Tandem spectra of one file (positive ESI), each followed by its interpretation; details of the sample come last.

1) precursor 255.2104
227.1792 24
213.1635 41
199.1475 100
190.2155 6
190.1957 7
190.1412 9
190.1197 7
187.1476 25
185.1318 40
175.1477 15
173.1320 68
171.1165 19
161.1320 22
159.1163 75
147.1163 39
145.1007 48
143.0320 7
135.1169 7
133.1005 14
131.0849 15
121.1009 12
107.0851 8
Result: Ion formula C19H27+; adduct and structure open. (p = 1.00). RT = 8.7 min.
Annotated peaks: 227.1792 C17H23+ | 213.1635 C16H21+ | 199.1475 C15H19+ | 187.1476 C14H19+ | 185.1318 C14H17+ | 175.1477 C13H19+ | 173.1320 C13H17+ | 171.1165 C13H15+ | 161.1320 C12H17+ | 159.1163 C12H15+ | 147.1163 C11H15+ | 145.1007 C11H13+ | 135.1169 C10H15+ | 133.1005 C10H13+ | 131.0849 C10H11+ | 121.1009 C9H13+ | 107.0851 C8H11+

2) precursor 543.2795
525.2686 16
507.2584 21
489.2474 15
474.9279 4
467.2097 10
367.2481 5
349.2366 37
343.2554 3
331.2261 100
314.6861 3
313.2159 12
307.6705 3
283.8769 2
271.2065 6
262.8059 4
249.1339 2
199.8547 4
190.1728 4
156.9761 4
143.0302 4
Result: Ion formula C27H43O11+; adduct and structure open. (p = 0.99). RT = 7.0 min.
Annotated peaks: 525.2686 C27H41O10+ | 507.2584 C27H39O9+ | 489.2474 C27H37O8+ | 367.2481 C21H35O5+ | 349.2366 C21H33O4+ | 331.2261 C21H31O3+ | 313.2159 C21H29O2+
Candidates for C27H42O11 [M+H]+, with the chance of each: Cortolone-3-glucuronide, CC12CC(OC3OC(C(=O)O)C(O)C(O)C3O)CCC1CCC1C2C(=O)CC2(C)C1CCC2(O)C(O)CO (28%) | CC12CCC(OC3OC(C(=O)O)C(O)C(O)C3O)CC1CCC1C2C(=O)CC2(C)C1CCC2(O)C(O)CO (17%) | something else (55%)

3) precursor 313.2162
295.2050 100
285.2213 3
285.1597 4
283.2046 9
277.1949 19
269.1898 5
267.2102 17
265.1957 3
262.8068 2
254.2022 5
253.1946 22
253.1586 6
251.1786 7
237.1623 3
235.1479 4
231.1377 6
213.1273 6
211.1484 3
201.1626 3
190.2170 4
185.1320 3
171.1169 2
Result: Ion formula C21H29O2+; adduct and structure open. (p = 1.00). RT = 7.2 min.
Annotated peaks: 295.2050 C21H27O+ | 283.2046 C20H27O+ | 277.1949 C21H25+ | 269.1898 C19H25O+ | 267.2102 C20H27+ | 253.1946 C19H25+ | 253.1586 C18H21O+ | 251.1786 C19H23+ | 231.1377 C15H19O2+ | 213.1273 C15H17O+

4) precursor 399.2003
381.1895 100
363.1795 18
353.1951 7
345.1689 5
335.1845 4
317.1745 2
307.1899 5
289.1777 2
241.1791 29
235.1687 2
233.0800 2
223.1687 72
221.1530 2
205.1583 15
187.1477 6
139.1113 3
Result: Ion C20H31O8+, likely [M+H]+ of C20H30O8; structure open. (p = 0.73). RT = 7.2 min.
Annotated peaks: 381.1895 C20H29O7+ | 363.1795 C20H27O6+ | 353.1951 C19H29O6+ | 345.1689 C20H25O5+ | 335.1845 C19H27O5+ | 307.1899 C18H27O4+ | 241.1791 C14H25O3+ | 223.1687 C14H23O2+ | 205.1583 C14H21O+ | 187.1477 C14H19+

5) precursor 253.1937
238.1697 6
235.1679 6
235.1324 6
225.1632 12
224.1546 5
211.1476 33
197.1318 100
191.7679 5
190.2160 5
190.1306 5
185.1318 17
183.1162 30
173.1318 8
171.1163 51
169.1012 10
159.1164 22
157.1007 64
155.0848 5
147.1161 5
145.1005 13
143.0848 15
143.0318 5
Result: Ion formula C19H25+; adduct and structure open. Possibly formed in the source. (p = 1.00). RT = 7.5 min.
Annotated peaks: 225.1632 C17H21+ | 211.1476 C16H19+ | 197.1318 C15H17+ | 185.1318 C14H17+ | 183.1162 C14H15+ | 173.1318 C13H17+ | 171.1163 C13H15+ | 169.1012 C13H13+ | 159.1164 C12H15+ | 157.1007 C12H13+ | 155.0848 C12H11+ | 147.1161 C11H15+ | 145.1005 C11H13+ | 143.0848 C11H11+

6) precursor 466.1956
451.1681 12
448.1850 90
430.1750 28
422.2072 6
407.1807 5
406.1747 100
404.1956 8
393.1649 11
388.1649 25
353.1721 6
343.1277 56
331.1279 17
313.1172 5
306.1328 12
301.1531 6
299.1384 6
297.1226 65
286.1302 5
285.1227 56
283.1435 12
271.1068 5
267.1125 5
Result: Ion C25H28N3O6+, likely [M+H]+ of C25H27N3O6; structure open. Likely class: Tetrapyrroles and derivatives. (p = 0.95). RT = 8.5 min.
Annotated peaks: 448.1850 C25H26N3O5+ | 430.1750 C25H24N3O4+ | 422.2072 C24H28N3O4+ | 406.1747 C23H24N3O4+ | 404.1956 C24H26N3O3+ | 388.1649 C23H22N3O3+ | 343.1277 C18H19N2O5+ | 331.1279 C17H19N2O5+ | 313.1172 C17H17N2O4+ | 306.1328 C16H20NO5+ | 301.1531 C17H21N2O3+ | 299.1384 C17H19N2O3+ | 297.1226 C17H17N2O3+ | 285.1227 C16H17N2O3+ | 283.1435 C17H19N2O2+ | 271.1068 C15H15N2O3+ | 267.1125 C16H15N2O2+
Candidates for C25H27N3O6 [M+H]+, with the chance of each: Uroerythrin, C=CC1=C(C)C(=O)N=C1C=c1[nH]c(=Cc2[nH]c(O)c(C)c2CCC(=O)O)c(CCC(=O)O)c1C (25%) | C=CC1=C(C)C(=Cc2[nH]c(C=C3NC(=O)C(C)=C3CCC(=O)O)c(CCC(=O)O)c2C)NC1=O (23%) | something else (52%)

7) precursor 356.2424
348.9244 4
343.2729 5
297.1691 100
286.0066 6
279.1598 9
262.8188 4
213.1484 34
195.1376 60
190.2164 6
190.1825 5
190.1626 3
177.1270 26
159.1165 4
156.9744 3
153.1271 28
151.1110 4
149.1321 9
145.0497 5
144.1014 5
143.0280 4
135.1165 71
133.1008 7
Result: Ion formula C19H34NO5+; adduct and structure open. Likely class: Fatty Acyls. (p = 1.00). RT = 6.9 min.
Annotated peaks: 297.1691 C16H25O5+ | 213.1484 C12H21O3+ | 195.1376 C12H19O2+ | 177.1270 C12H17O+ | 159.1165 C12H15+ | 153.1271 C10H17O+ | 151.1110 C10H15O+ | 149.1321 C11H17+ | 145.0497 C6H9O4+ | 144.1014 C7H14NO2+ | 135.1165 C10H15+ | 133.1008 C10H13+

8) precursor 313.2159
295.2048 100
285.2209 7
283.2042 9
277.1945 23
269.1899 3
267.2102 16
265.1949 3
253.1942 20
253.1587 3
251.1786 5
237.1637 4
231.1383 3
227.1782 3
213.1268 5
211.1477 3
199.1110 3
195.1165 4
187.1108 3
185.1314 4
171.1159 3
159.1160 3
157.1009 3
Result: Ion formula C21H29O2+; adduct and structure open. (p = 1.00). RT = 6.8 min.
Annotated peaks: 295.2048 C21H27O+ | 285.2209 C20H29O+ | 283.2042 C20H27O+ | 277.1945 C21H25+ | 267.2102 C20H27+ | 253.1942 C19H25+ | 251.1786 C19H23+ | 213.1268 C15H17O+ | 185.1314 C14H17+

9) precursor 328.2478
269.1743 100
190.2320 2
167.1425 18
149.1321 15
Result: Ion formula C18H34NO4+; adduct and structure open. Likely class: Fatty Acyls. (p = 1.00). RT = 8.6 min.
Annotated peaks: 269.1743 C15H25O4+ | 167.1425 C11H19O+ | 149.1321 C11H17+

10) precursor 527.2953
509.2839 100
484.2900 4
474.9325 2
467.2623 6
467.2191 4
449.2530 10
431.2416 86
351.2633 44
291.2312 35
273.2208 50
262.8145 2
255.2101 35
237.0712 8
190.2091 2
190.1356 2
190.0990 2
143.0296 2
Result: The ion is best explained as C26H43N2O9+. RT = 8.7 min.
Annotated peaks: 509.2839 C26H41N2O8+ | 467.2623 C25H39O8+ | 449.2530 C25H37O7+ | 431.2416 C25H35O6+ | 351.2633 C20H35N2O3+ | 291.2312 C19H31O2+ | 273.2208 C19H29O+ | 255.2101 C19H27+ | 237.0712 C7H13N2O7+

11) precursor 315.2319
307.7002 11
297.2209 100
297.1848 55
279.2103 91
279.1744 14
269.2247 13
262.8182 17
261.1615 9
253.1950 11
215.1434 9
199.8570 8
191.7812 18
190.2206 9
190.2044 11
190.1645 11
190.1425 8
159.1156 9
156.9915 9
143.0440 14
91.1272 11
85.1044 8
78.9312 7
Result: Ion formula C21H31O2+; adduct and structure open. (p = 0.99). RT = 7.2 min.
Annotated peaks: 297.2209 C21H29O+ | 279.2103 C21H27+ | 269.2247 C20H29+ | 253.1950 C19H25+ | 215.1434 C15H19O+ | 159.1156 C12H15+
Candidates for C21H32O3 [M+H-H2O]+, with the chance of each: Alfaxalone, CC(=O)C1CCC2C3CCC4CC(O)CCC4(C)C3C(=O)CC12C (30%) | something else (70%)

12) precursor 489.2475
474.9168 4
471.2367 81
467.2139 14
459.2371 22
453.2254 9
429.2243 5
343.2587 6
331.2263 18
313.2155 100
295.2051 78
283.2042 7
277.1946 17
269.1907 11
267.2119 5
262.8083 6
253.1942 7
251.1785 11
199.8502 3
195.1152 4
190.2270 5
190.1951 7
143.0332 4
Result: Ion formula C27H37O8+; adduct and structure open. (p = 0.95). RT = 6.8 min.
Annotated peaks: 471.2367 C27H35O7+ | 459.2371 C26H35O7+ | 453.2254 C27H33O6+ | 331.2263 C21H31O3+ | 313.2155 C21H29O2+ | 295.2051 C21H27O+ | 283.2042 C20H27O+ | 277.1946 C21H25+ | 253.1942 C19H25+ | 251.1785 C19H23+

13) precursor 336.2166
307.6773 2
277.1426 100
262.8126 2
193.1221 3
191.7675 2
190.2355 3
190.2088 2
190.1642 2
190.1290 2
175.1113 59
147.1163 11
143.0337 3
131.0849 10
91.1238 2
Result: Ion formula C19H30NO4+; adduct and structure open. (p = 1.00). RT = 7.5 min.
Annotated peaks: 277.1426 C16H21O4+ | 175.1113 C12H15O+ | 147.1163 C11H15+ | 131.0849 C10H11+

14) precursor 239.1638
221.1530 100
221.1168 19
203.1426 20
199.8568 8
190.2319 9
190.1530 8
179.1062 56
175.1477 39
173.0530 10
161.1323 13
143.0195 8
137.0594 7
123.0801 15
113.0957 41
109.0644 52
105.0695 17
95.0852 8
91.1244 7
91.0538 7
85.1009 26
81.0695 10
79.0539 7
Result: Ion C14H23O3+, likely [M+H]+ of C14H22O3; structure open. (p = 0.83). RT = 7.1 min.
Annotated peaks: 221.1530 C14H21O2+ | 203.1426 C14H19O+ | 179.1062 C11H15O2+ | 175.1477 C13H19+ | 161.1323 C12H17+ | 137.0594 C8H9O2+ | 123.0801 C8H11O+ | 113.0957 C7H13O+ | 109.0644 C7H9O+ | 105.0695 C8H9+ | 95.0852 C7H11+ | 91.0538 C7H7+ | 85.1009 C6H13+ | 81.0695 C6H9+ | 79.0539 C6H7+

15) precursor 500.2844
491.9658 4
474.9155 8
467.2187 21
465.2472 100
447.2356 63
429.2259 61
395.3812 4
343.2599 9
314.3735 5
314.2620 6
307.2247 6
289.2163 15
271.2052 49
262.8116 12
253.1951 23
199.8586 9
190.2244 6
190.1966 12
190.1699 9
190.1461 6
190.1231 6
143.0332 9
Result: Ion C25H42NO9+, likely [M+NH4]+ of C25H38O9; structure open. Likely class: Steroids and steroid derivatives. (p = 0.92). RT = 7.4 min.
Annotated peaks: 465.2472 C25H37O8+ | 447.2356 C25H35O7+ | 429.2259 C25H33O6+ | 289.2163 C19H29O2+ | 271.2052 C19H27O+ | 253.1951 C19H25+ | 190.1231 C12H16NO+
Candidates for C25H38O9 [M+NH4]+, with the chance of each: 11-beta-hydroxyandrosterone-3-glucuronide, CC12CC(O)C3C(CCC4CC(OC5OC(C(=O)O)C(O)C(O)C5O)CCC43C)C1CCC2=O (28%) | CC12CC(O)C3C(CCC4CC(OC(=O)C(O)C(O)C(O)C(O)C=O)CCC43C)C1CCC2=O (5%) | something else (67%)

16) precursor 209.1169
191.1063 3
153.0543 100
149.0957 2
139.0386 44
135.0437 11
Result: Ion formula C12H17O3+; adduct and structure open. (p = 1.00). RT = 8.6 min.
Annotated peaks: 153.0543 C8H9O3+ | 139.0386 C7H7O3+ | 135.0437 C8H7O2+

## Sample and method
Source: Homo sapiens
MS platform: LTQ Orbitrap
Material: urine
Treatment: blueberry (Vaccinium corymbosum) supplement
Method: positive ionization, DDA, LTQ Orbitrap
Time: 240 min
Dataset: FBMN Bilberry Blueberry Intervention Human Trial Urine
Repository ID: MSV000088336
